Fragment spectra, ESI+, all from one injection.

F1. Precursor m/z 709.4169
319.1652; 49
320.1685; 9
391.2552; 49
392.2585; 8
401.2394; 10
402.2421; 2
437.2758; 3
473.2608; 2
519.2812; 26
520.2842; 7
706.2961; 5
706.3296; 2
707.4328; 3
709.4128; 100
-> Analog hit: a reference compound | CC(=O)NCCCCCN(O)C(=O)CCC(=O)NCCCCCN(O)C(=O)CCC(=O)NCCCCCN(O)C(=O)Cc1ccccc1 | [M+H]+ | delta +30.0106 | +CH2O. Ion C34H57N6O10+, neutral C34H56N6O10. It comes off at 164 s.
Fragment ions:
- 709.4128 C34H57N6O10+ precursor
- 519.2812 C26H39N4O7+
- 473.2608 C21H37N4O8+
- 391.2552 C17H35N4O6+

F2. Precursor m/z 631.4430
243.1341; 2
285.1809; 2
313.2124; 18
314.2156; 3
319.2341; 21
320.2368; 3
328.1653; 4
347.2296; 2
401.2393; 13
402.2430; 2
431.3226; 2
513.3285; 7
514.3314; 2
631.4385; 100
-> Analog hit: C3 acyl DFO-B | CCCC(=O)N(O)CCCCCNC(=O)CCC(=O)N(O)CCCCCNC(=O)CCC(=O)N(O)CCCCCN | [M+H]+ | delta +42.0470 | +C3H6. Ion C30H59N6O8+, neutral C30H58N6O8. The link is tentative. It comes off at 185 s.
Fragment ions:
- 631.4385 C30H59N6O8+ precursor
- 513.3285 C25H45N4O7+
- 431.3226 C21H43N4O5+
- 401.2393 C18H33N4O6+
- 319.2341 C14H31N4O4+

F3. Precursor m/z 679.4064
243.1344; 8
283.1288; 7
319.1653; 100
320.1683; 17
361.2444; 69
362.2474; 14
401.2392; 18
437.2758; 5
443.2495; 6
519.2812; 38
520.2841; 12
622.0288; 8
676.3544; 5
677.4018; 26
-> Ion C33H55N6O9+, likely [M+H]+ of C33H54N6O9; structure open. Likely class: Benzene and substituted derivatives. It comes off at 200 s.
Fragment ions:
- 519.2812 C26H39N4O7+
- 443.2495 C20H35N4O7+
- 401.2392 C18H33N4O6+
- 361.2444 C16H33N4O5+
Chance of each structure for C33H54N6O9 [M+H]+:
- 0.19 CC(=O)N(O)CCCCCNC(=O)CCC(=O)N(O)CCCCCNC(=O)CCC(=O)N(O)CCCCCNC(=O)Cc1ccccc1
- 0.81 something else

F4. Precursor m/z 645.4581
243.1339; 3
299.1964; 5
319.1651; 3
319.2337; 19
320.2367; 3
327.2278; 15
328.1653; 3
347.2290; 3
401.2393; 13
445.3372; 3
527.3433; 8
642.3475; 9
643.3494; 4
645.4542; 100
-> Best ion formula, uncertain: C31H61N6O8+. It comes off at 205 s.
Fragment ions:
- 645.4542 C31H61N6O8+ precursor
- 527.3433 C26H47N4O7+
- 445.3372 C22H45N4O5+
- 401.2393 C18H33N4O6+
- 347.2290 C15H31N4O5+
- 328.1653 C18H22N3O3+
- 319.2337 C14H31N4O4+
- 243.1339 C11H19N2O4+
Chance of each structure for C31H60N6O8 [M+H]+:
- 0.15 CC(=O)N(O)CCCCCNC(=O)CCCCCC(=O)N(O)CCCCCNC(=O)CCCCCC(=O)N(O)CCCCCN
- 0.85 something else

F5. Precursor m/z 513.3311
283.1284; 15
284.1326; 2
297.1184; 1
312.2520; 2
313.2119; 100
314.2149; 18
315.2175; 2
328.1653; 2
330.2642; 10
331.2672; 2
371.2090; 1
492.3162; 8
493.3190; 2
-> Ion C25H45N4O7+, likely [M+H]+ of C25H44N4O7; structure open. It comes off at 245 s.
Fragment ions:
- 330.2642 C18H36NO4+
- 313.2119 C16H29N2O4+
- 283.1284 C13H19N2O5+

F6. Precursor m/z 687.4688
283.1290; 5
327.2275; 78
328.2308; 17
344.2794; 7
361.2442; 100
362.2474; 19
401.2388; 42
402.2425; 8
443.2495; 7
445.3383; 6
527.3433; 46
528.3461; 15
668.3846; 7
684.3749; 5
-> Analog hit: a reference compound | CC(=O)NCCCCCN(O)C(=O)CCC(=O)NCCCCCN(O)C(=O)CCC(=O)NCCCCCN(O)C(C)=O | [M+H]+ | delta +84.0939 | +C6H12. Formula C33H62N6O9, [M+H]+. Treat the relationship as a lead only. It comes off at 251 s.
Fragment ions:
- 527.3433 C26H47N4O7+
- 445.3383 C22H45N4O5+
- 443.2495 C20H35N4O7+
- 401.2388 C18H33N4O6+
- 361.2442 C16H33N4O5+
- 327.2275 C17H31N2O4+

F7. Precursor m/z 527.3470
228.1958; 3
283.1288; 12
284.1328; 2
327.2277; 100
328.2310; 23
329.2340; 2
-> Ion C26H47N4O7+, likely [M+H]+ of C26H46N4O7; structure open. It comes off at 271 s.
Fragment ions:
- 327.2277 C17H31N2O4+
- 283.1288 C13H19N2O5+
Chance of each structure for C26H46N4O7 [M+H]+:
- 0.30 Bisu-13, O=C1CCCCCCCCC(=O)N(O)CCCCCNC(=O)CCC(=O)N(O)CCCCCNC(=O)C1
- 0.70 something else

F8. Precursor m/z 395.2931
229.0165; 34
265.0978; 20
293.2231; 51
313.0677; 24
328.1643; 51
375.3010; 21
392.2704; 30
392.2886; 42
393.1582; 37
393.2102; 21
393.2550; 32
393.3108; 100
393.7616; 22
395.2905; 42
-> Not annotated. It comes off at 285 s.

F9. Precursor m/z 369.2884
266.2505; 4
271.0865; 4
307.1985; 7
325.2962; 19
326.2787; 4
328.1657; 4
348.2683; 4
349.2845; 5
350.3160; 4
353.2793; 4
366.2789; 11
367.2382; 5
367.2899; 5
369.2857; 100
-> No annotation. It comes off at 287 s.

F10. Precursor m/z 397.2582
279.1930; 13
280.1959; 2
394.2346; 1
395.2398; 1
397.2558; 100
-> Composition C20H38NaO6+; not identified further. It comes off at 329 s.
Fragment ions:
- 397.2558 C20H38NaO6+ precursor
- 279.1930 C15H28NaO3+

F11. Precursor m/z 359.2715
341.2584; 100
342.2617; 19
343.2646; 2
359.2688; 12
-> Composition C22H35N2O2+; not identified further. It comes off at 342 s.
Fragment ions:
- 359.2688 C22H35N2O2+ precursor
- 341.2584 C22H33N2O+ (H2O lost)

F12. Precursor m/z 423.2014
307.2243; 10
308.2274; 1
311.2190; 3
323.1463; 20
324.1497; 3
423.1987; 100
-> Ion C20H32NaO8+, likely [M+Na]+ of C20H32O8; structure open. It comes off at 393 s.
Fragment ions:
- 423.1987 C20H32NaO8+ precursor
- 323.1463 C15H24NaO6+
- 307.2243 C17H32NaO3+

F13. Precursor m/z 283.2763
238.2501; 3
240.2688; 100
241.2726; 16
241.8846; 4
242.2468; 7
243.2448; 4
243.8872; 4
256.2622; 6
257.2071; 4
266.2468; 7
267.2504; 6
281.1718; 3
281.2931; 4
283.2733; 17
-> Composition C17H35N2O+; not identified further. It comes off at 464 s.
Fragment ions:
- 283.2733 C17H35N2O+ precursor
- 266.2468 C17H32NO+ (NH3 lost)
- 242.2468 C15H32NO+ (C2H3N lost)
- 240.2688 C16H34N+ (HNCO lost)
Chance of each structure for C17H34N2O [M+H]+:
- 0.11 [(Z)-hexadec-7-enyl]urea, CCCCCCCCC=CCCCCCCNC(N)=O
- 0.89 something else

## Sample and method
Species: Streptomyces sp. S29
Mass spectrometer: Bruker maXis II
Preparation in this study: Sec-butanol extracts of ISP2 cultures, desferrioxamine-rich fractions, LC-MS on a Bruker maXis II.
Sample: treatment: monoculture (no partner); medium: ISP2
Title: Lupine rhizosphere culture collection - Streptomyces sp. S29 coculture dataset
